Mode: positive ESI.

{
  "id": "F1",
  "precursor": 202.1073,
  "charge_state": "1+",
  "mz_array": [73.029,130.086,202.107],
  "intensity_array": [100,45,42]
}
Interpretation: Ion formula C9H16NO4+; adduct and structure open. RT = 679 s.
Peaks: 73.029 C3H5O2+ | 130.086 C6H12NO2+ | 202.107 precursor

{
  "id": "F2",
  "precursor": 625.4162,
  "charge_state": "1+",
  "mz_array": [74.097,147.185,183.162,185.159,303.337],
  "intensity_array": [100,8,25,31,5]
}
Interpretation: No annotation. RT = 680 s

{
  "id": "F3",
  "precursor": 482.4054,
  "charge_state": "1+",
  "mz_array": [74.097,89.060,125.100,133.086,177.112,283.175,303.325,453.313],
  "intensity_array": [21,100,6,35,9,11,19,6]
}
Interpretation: Ion formula C25H56NO7+; adduct and structure open. Class: Organooxygen compounds. RT = 689 s.
Peaks: 283.175 C12H27O7+

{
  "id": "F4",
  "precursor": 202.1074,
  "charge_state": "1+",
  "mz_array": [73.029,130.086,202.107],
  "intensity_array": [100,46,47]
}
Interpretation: Ion formula C9H16NO4+; adduct and structure open. RT = 690 s.
Peaks: 73.029 C3H5O2+ | 130.086 C6H12NO2+ | 202.107 precursor

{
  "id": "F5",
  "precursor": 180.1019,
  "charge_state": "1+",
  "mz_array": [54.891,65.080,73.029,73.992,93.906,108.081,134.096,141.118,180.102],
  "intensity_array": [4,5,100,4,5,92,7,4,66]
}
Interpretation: Ion formula C10H14NO2+; adduct and structure open. RT = 691 s.
Peaks: 73.029 C3H5O2+ | 108.081 C7H10N+ | 134.096 C9H12N+ | 180.102 precursor
Possible structures for C10H13NO2 [M+H]+ (probability): 3-hydroxy-N-(4-methylphenyl)propanamide, Cc1ccc(NC(=O)CCO)cc1: 0.07 | 5-(3-hydroxypropionyl)-2,3-dihydro-1H-pyrrolizine, O=C(CCO)c1ccc2n1CCC2: 0.03 | none of these: 0.90

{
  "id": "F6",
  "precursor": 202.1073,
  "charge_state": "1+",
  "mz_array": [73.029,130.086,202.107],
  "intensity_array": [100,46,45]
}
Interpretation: Ion formula C9H16NO4+; adduct and structure open. RT = 695 s.
Peaks: 73.029 C3H5O2+ | 130.086 C6H12NO2+ | 202.107 precursor

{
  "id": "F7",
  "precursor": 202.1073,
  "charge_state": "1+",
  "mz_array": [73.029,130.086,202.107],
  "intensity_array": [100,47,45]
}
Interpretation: Ion formula C9H16NO4+; adduct and structure open. Class: Carboxylic acids and derivatives. RT = 700 s.
Peaks: 73.029 C3H5O2+ | 130.086 C6H12NO2+ | 202.107 precursor

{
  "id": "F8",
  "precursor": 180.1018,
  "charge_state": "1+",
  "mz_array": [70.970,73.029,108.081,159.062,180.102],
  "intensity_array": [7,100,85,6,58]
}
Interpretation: Ion C10H14NO2+, likely [M+H]+ of C10H13NO2; structure open. RT = 701 s.
Peaks: 73.029 C3H5O2+ | 108.081 C7H10N+ | 180.102 precursor

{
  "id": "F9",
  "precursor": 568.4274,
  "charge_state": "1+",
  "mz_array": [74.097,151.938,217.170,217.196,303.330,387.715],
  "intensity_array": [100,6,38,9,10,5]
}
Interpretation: Unassigned. RT = 704 s

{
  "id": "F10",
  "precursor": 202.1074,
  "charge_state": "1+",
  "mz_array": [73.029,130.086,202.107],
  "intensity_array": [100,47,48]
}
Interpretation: Ion formula C9H16NO4+; adduct and structure open. RT = 706 s.
Peaks: 73.029 C3H5O2+ | 130.086 C6H12NO2+ | 202.107 precursor

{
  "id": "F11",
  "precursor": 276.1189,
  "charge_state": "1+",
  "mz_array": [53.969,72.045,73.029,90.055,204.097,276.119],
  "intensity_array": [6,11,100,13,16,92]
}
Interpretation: Ion formula C10H18N3O6+; adduct and structure open. RT = 708 s.
Peaks: 72.045 C3H6NO+ | 73.029 C3H5O2+ | 90.055 C3H8NO2+ | 204.097 C7H14N3O4+ | 276.119 precursor

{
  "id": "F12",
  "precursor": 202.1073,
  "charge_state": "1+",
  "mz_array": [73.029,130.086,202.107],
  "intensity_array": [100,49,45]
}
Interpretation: Ion formula C9H16NO4+; adduct and structure open. RT = 711 s.
Peaks: 73.029 C3H5O2+ | 130.086 C6H12NO2+ | 202.107 precursor

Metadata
Source given for the study: environmental samples
Acquired on: Q Exactive
Setting: CTD cast seawater
Method: LC-MS/MS positive mode, Q Exactive
Material: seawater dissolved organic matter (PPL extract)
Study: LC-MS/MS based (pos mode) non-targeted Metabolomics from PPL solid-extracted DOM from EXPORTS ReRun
Tags: dom, EXPORTS, Marine Metabolomics
Accession: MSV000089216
